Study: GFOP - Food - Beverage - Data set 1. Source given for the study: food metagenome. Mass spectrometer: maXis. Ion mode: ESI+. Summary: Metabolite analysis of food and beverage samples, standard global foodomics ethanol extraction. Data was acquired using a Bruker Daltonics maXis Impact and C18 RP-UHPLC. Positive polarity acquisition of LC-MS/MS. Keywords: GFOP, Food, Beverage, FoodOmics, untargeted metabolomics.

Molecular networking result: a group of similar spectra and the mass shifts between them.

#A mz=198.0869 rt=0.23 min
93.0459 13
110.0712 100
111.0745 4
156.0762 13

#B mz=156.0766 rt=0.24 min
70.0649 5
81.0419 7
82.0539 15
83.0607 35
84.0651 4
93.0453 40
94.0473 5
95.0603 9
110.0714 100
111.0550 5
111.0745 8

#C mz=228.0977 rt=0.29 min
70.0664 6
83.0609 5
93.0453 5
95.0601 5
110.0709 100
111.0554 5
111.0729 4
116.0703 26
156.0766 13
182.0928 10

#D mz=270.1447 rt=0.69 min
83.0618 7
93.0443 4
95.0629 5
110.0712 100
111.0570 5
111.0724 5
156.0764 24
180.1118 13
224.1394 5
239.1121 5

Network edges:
A vs B: delta m/z 42.0103, +C2H2O
C vs B: delta m/z 72.0210, +C3H4O2
D vs B: delta m/z 114.0681, +C6H10O2

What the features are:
B: C6H9N3O2, seen as [M+H]+. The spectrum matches histidine, NC(Cc1cnc[nH]1)C(=O)O (MSI level 2).
A: Best ion formula, uncertain: C8H12N3O3+.
C: Ion C9H14N3O4+, likely [M+H]+ of C9H13N3O4; structure open. Class: Carboxylic acids and derivatives.
D: Ion C12H20N3O4+, likely [M+H]+ of C12H19N3O4; structure open.
